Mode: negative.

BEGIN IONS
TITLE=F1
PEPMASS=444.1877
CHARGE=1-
59.014 14 C2H3O2-
61.988 5
71.014 15 C3H3O2-
73.030 5 C3H5O2-
78.959 6
85.030 6 C4H5O2-
89.024 8 C3H5O3-
93.035 82 C6H5O-
96.960 6
96.970 15
101.024 10 C4H5O3-
113.024 6 C5H5O3-
137.024 100 C7H5O3-
161.046 11 C6H9O5-
END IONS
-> Tentative composition C20H30NO10-. Confidence 0.81. Collision energy 27.5.

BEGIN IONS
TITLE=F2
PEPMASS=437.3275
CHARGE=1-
134.179 9
177.934 10
205.818 8
278.178 8
349.348 100 C24H45O- (C2O4 lost)
393.337 89 C25H45O3- (CO2 lost)
394.341 15
END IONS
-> The ion is C26H45O5-. Confidence 0.95. Collision energy 27.5.

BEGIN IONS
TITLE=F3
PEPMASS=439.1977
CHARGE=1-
59.014 18 C2H3O2-
71.014 10 C3H3O2-
89.025 8 C3H5O3-
101.024 7 C4H5O3-
159.045 5 C10H7O2-
161.061 5 C10H9O2-
175.040 4 C10H7O3-
189.056 5 C11H9O3-
203.072 5 C12H11O3-
204.079 8 C12H12O3-•
248.106 4 C14H16O4-•
277.145 13 C16H21O4-
410.159 7 C20H26O9-•
439.197 100 C22H31O9- precursor
END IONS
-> Ion C22H31O9-, likely [M-H]- of C22H32O9; structure open. Confidence 0.99. Collision energy 27.5.

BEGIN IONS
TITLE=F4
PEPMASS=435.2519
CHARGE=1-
78.959 56 O3P-
96.970 6 H2O4P-
152.996 100 C3H6O5P-
171.007 4 C3H8O6P-
435.252 6 C21H40O7P- precursor
END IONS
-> The ion is C21H40O7P-. Likely class: Glycerophospholipids. Confidence 1.00. Collision energy 27.5.

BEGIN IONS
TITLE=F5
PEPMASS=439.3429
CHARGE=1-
217.145 3
349.347 29 C24H45O- (C2H2O4 lost)
350.349 4
395.354 100 C25H47O3- (CO2 lost)
396.357 14
END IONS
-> Ion C26H47O5-, likely [M-H]- of C26H48O5; structure open. Likely class: Fatty Acyls. Confidence 0.95. Collision energy 27.5.

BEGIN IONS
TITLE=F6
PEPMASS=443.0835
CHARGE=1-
59.014 40 C2H3O2-
60.993 11 CHO3-
71.014 24 C3H3O2-
85.030 16 C4H5O2-
88.988 100 C2HO4-
89.025 19 C3H5O3-
101.024 18 C4H5O3-
113.025 11 C5H5O3-
160.017 14
175.040 27 C10H7O3-
191.056 90 C7H11O6-
193.051 14 C10H9O4-
281.140 18
355.104 15 C16H19O9- (C2O4 lost)
END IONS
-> Tentative composition C18H19O13-. Confidence 0.63. Collision energy 27.5.

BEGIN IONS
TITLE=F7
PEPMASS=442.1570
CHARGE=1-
59.014 22 C2H3O2-
61.988 100
71.014 17 C3H3O2-
87.009 5 C3H3O3-
89.025 10 C3H5O3-
101.024 10 C4H5O3-
113.025 8 C5H5O3-
119.035 5 C4H7O4-
145.030 9 C9H5O2-
155.108 11 C9H15O2-
169.087 7 C9H13O3-
199.098 12 C10H15O4-
332.144 5
379.161 9
END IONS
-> Level 4: C16H28NO13-. Collision energy 27.5.

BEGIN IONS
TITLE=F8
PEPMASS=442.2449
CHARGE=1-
59.014 63 C2H3O2-
71.014 100 C3H3O2-
73.029 28 C3H5O2-
83.014 13 C4H3O2-
85.030 49 C4H5O2-
89.025 18 C3H5O3-
99.009 16 C4H3O3-
101.024 71 C4H5O3-
113.025 30 C5H5O3-
131.035 26 C5H7O4-
161.046 55 C6H9O5-
191.056 14 C7H11O6-
281.140 21 C15H21O5-
311.150 76 C16H23O6-
END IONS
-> Precursor ion composition C22H36NO8-; no structure assigned. Collision energy 27.5.

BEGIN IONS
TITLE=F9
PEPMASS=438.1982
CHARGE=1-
59.014 38 C2H3O2-
71.014 47 C3H3O2-
73.030 15 C3H5O2-
83.014 18 C4H3O2-
85.030 20 C4H5O2-
89.025 15 C3H5O3-
96.960 18
101.024 53 C4H5O3-
113.025 28 C5H5O3-
191.057 11 C7H11O6-
249.134 73 C11H21O6-
392.236 10
395.193 100 C17H31O10- (HNCO lost)
396.196 11
END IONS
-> The ion is C18H32NO11-. Confidence 0.93. Collision energy 27.5.

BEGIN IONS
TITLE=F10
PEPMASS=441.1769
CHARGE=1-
59.014 100 C2H3O2-
71.014 58 C3H3O2-
85.030 11 C4H5O2-
89.025 56 C3H5O3-
101.025 38 C4H5O3-
109.030 10 C6H5O2-
113.025 22 C5H5O3-
119.035 28 C4H7O4-
133.066 12 C9H9O-
139.077 19 C8H11O2-
161.046 10 C6H9O5-
330.132 23 C15H22O8-•
331.140 12 C15H23O8-
441.177 63 C21H29O10- precursor
END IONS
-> Ion C21H29O10-, likely [M-H]- of C21H30O10; structure open. Likely class: Prenol lipids. Confidence 0.99. Collision energy 27.5.
Chance of each structure for C21H30O10 [M-H]-: 47% CC(C=CC1(O)C(C)=CC(=O)CC1(C)COC1OC(CO)C(O)C(O)C1O)=CC(=O)O | 11% CC(C=CC1(O)C(COC2OC(CO)C(O)C(O)C2O)=CC(=O)CC1(C)C)=CC(=O)O | 42% none of these

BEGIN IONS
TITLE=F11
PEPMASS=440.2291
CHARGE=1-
85.029 100 C4H5O2-
87.966 70
101.024 89 C4H5O3-
160.983 73
END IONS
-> The ion is C22H34NO8-. Confidence 0.93. Collision energy 27.5.

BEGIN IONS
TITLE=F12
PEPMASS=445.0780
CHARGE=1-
59.014 35 C2H3O2-
71.014 56 C3H3O2-
85.030 21 C4H5O2-
89.025 24 C3H5O3-
101.024 32 C4H5O3-
113.025 20 C5H5O3-
131.035 22 C5H7O4-
161.046 22 C6H9O5-
255.030 29
271.025 61
300.028 87 C15H8O7-•
301.035 100 C15H9O7-
313.166 27
445.078 37 C21H17O11- precursor
END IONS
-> Ion C21H17O11-, likely [M-H]- of C21H18O11; structure open. Likely class: Flavonoids. Confidence 0.94. Collision energy 27.5.

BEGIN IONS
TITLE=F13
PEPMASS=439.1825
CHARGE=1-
59.014 49 C2H3O2-
71.014 19 C3H3O2-
73.030 16 C3H5O2-
85.030 10 C4H5O2-
85.066 11 C5H9O-
89.025 12 C3H5O3-
101.024 20 C4H5O3-
113.025 8 C5H5O3-
131.035 22 C5H7O4-
131.071 43 C6H11O3-
143.035 10 C6H7O4-
205.072 8 C8H13O6-
247.119 30 C11H19O6-
439.182 100 C18H31O12- precursor
END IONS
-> The ion is C18H31O12-. Confidence 0.99. Collision energy 27.5.

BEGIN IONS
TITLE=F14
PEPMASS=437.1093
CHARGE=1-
57.035 5 C3H5O-
69.057 4
71.014 5 C3H3O2-
113.025 7 C5H5O3-
133.030 37 C8H5O2-
135.045 20 C8H7O2-
161.025 100 C9H5O3-
162.028 4
179.035 12 C9H7O4-
323.077 18 C15H15O8-
437.109 49 C20H21O11- precursor
END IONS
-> Ion C20H21O11-, likely [M-H]- of C20H22O11; structure open. Confidence 0.98. Collision energy 27.5.

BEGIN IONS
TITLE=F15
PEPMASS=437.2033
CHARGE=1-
59.014 54 C2H3O2-
71.014 41 C3H3O2-
73.029 16 C3H5O2-
85.030 13 C4H5O2-
89.024 70 C3H5O3-
99.009 51 C4H3O3-
101.025 16 C4H5O3-
113.025 29 C5H5O3-
131.035 15 C5H7O4-
143.108 100 C8H15O2-
149.046 53 C5H9O5-
161.046 10 C6H9O5-
191.056 17 C7H11O6-
233.065 10
END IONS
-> The ion is C19H33O11-. Likely class: Fatty Acyls. Confidence 0.99. Collision energy 27.5.

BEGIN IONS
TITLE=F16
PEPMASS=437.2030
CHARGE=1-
59.014 11 C2H3O2-
71.014 14 C3H3O2-
89.025 17 C3H5O3-
101.025 4
125.025 7 C6H5O3-
131.035 3
143.108 100 C8H15O2-
144.111 4
149.046 3
END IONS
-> The ion is C19H33O11-. Confidence 0.99. Collision energy 27.5.

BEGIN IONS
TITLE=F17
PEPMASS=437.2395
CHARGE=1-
55.019 5 C3H3O-
59.014 36 C2H3O2-
71.014 48 C3H3O2-
73.030 24 C3H5O2-
83.014 19 C4H3O2-
85.030 27 C4H5O2-
89.025 6 C3H5O3-
99.009 9 C4H3O3-
101.025 58 C4H5O3-
113.025 19 C5H5O3-
161.046 23 C6H9O5-
291.181 100 C14H27O6-
292.185 7
437.239 26 C20H37O10- precursor
END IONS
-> The ion is C20H37O10-. Likely class: Fatty Acyls. Confidence 1.00. Collision energy 27.5.

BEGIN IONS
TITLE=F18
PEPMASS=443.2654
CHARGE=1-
59.014 100 C2H3O2-
71.014 5 C3H3O2-
85.030 3
101.025 4
401.254 3
END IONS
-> The ion is C23H39O8-. Confidence 0.98. Collision energy 27.5.

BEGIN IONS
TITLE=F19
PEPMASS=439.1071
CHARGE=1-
79.957 25
95.952 13
96.960 72 HO4S-
110.976 6 CH3O4S-
131.072 2
136.992 5 C3H5O4S-
145.030 5 C9H5O2-
167.002 31 C4H7O5S-
293.124 4
439.107 100 C20H23O9S- precursor
END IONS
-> Ion C20H23O9S-, likely [M-H]- of C20H24O9S; structure open. Confidence 0.89. Collision energy 27.5.
Chance of each structure for C20H24O9S [M-H]-: 13% COc1cc(CC2COC(c3ccc(O)c(OC)c3)C2COS(=O)(=O)O)ccc1O (in silico) | 5% COc1cc(C2c3cc(O)c(OC)cc3CC(CO)C2COS(=O)(=O)O)ccc1O | 82% none of these

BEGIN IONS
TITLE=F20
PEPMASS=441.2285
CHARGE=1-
162.032 10 C9H6O3-•
175.040 7 C10H7O3-
189.056 6 C11H9O3-
191.072 6 C11H11O3-
205.087 15 C12H13O3-
233.083 7 C13H13O4-
233.118 18 C14H17O3-
261.113 5 C15H17O4-
261.149 18 C16H21O3-
355.155 5 C21H23O5- (C5H10O lost)
383.149 6
398.210 13 C24H30O5-•
426.205 15 C25H30O6-•
441.228 100 C26H33O6- precursor
END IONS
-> Ion C26H33O6-, likely [M-H]- of C26H34O6; structure open. Confidence 0.97. Collision energy 27.5.

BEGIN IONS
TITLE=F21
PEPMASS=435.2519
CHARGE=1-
78.959 53 O3P-
96.970 5 H2O4P-
152.996 100 C3H6O5P-
171.007 4
435.249 6 C21H40O7P- precursor
END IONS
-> The ion is C21H40O7P-. Confidence 1.00. Collision energy 27.5.

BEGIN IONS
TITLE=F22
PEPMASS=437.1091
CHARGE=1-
57.035 5 C3H5O-
71.014 4 C3H3O2-
85.030 3
113.025 9 C5H5O3-
133.030 34 C8H5O2-
135.045 18 C8H7O2-
161.025 100 C9H5O3-
162.028 5
179.035 12 C9H7O4-
323.077 17 C15H15O8-
437.109 54 C20H21O11- precursor
END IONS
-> Ion C20H21O11-, likely [M-H]- of C20H22O11; structure open. Confidence 0.98. Collision energy 27.5.

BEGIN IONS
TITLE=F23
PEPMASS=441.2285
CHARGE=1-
162.032 8 C9H6O3-•
175.040 6 C10H7O3-
189.056 7 C11H9O3-
191.071 6 C11H11O3-
205.087 11 C12H13O3-
219.066 8 C12H11O4-
233.083 7 C13H13O4-
233.118 15 C14H17O3-
261.113 8 C15H17O4-
261.149 11 C16H21O3-
383.189 12
398.210 8 C24H30O5-•
426.205 13 C25H30O6-•
441.228 100 C26H33O6- precursor
END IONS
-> Ion C26H33O6-, likely [M-H]- of C26H34O6; structure open. Confidence 1.00. Collision energy 27.5.

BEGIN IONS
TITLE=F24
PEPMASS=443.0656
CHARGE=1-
96.960 85 HO4S-
108.022 35 C6H4O2-•
122.976 3
123.045 14 C7H7O2-
152.012 74 C7H4O4-•
167.035 100 C8H7O4-
168.038 3
275.024 11 C10H11O7S-
443.065 20 C18H19O11S- precursor
END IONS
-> Ion C18H19O11S-, likely [M-H]- of C18H20O11S; structure open. Confidence 0.99. Collision energy 27.5.
Chance of each structure for C18H20O11S [M-H]-: 9% COc1cc(C(O)C(COS(=O)(=O)O)Oc2ccc(C(=O)O)cc2OC)ccc1O (in silico) | 3% COc1cc(C(OS(=O)(=O)O)C(CO)Oc2ccc(C(=O)O)cc2OC)ccc1O (in silico) | 88% none of these

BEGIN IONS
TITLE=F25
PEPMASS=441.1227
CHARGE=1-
79.957 27
95.952 21
96.960 73 HO4S-
110.976 8 CH3O4S-
136.991 4 C3H5O4S-
167.002 41 C4H7O5S-
426.100 3
441.123 100 C20H25O9S- precursor
END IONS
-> Tentative composition C20H25O9S-. Confidence 0.51. Collision energy 27.5.

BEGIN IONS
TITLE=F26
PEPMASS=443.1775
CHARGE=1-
59.014 40 C2H3O2-
71.014 36 C3H3O2-
73.030 12 C3H5O2-
85.030 14 C4H5O2-
89.025 9 C3H5O3-
99.009 7 C4H3O3-
101.025 29 C4H5O3-
113.024 15 C5H5O3-
123.009 10
138.033 6
161.046 20 C6H9O5-
164.072 13
251.114 100 C10H19O7-
383.157 22 C15H27O11- (C2H4O2 lost)
END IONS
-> Ion C17H31O13-, likely [M+CH3COO]- of C15H28O11; structure open. Confidence 0.77. Collision energy 27.5.

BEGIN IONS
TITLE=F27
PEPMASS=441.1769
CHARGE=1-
59.014 100 C2H3O2-
71.014 58 C3H3O2-
85.029 13 C4H5O2-
89.025 55 C3H5O3-
101.025 40 C4H5O3-
109.030 20 C6H5O2-
113.025 22 C5H5O3-
119.035 27 C4H7O4-
205.124 13 C13H17O2-
217.123 15 C14H17O2-
235.135 7 C14H19O3-
261.113 15 C15H17O4-
397.187 20 C20H29O8- (CO2 lost)
441.177 40 C21H29O10- precursor
END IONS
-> Ion C21H29O10-, likely [M-H]- of C21H30O10; structure open. Confidence 0.98. Collision energy 27.5.
Chance of each structure for C21H30O10 [M-H]-: 46% CC(C=CC1(O)C(C)=CC(=O)CC1(C)COC1OC(CO)C(O)C(O)C1O)=CC(=O)O | 11% CC(C=CC1(O)C(COC2OC(CO)C(O)C(O)C2O)=CC(=O)CC1(C)C)=CC(=O)O | 43% none of these

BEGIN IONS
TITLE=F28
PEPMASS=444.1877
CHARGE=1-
59.014 100 C2H3O2-
69.096 14
71.014 58 C3H3O2-
73.030 11 C3H5O2-
85.029 19 C4H5O2-
89.025 48 C3H5O3-
101.024 34 C4H5O3-
113.025 23 C5H5O3-
119.035 22 C4H7O4-
151.040 10 C8H7O3-
161.046 15 C6H9O5-
181.087 8 C10H13O3-
221.119 11 C13H17O3-
401.182 42 C19H29O9- (HNCO lost)
END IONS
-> The ion is C20H30NO10-. Confidence 0.93. Collision energy 27.5.

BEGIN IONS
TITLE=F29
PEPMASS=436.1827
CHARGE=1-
59.014 100 C2H3O2-
71.014 92 C3H3O2-
89.024 96 C3H5O3-
96.960 14
101.024 50 C4H5O3-
113.024 24 C5H5O3-
119.035 25 C4H7O4-
131.035 62 C5H7O4-
149.046 50 C5H9O5-
161.046 14 C6H9O5-
179.056 31 C6H11O6-
191.056 27 C7H11O6-
261.134 14 C12H21O6-
393.177 26 C17H29O10- (HNCO lost)
END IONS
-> The ion is C18H30NO11-. Confidence 0.94. Collision energy 27.5.

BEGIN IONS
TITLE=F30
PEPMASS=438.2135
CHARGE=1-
59.013 39 C2H3O2-
71.014 97 C3H3O2-
85.029 75 C4H5O2-
101.024 100 C4H5O3-
113.025 68 C5H5O3-
161.045 67 C6H9O5-
395.206 82
END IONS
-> The ion is C22H32NO8-. Confidence 0.95. Collision energy 27.5.

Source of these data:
Study organism: Schisandra chinensis
Instrument: Q Exactive
Study: Reference metabolome of Schisandra chinensis, several tissues, redundant spectra removed
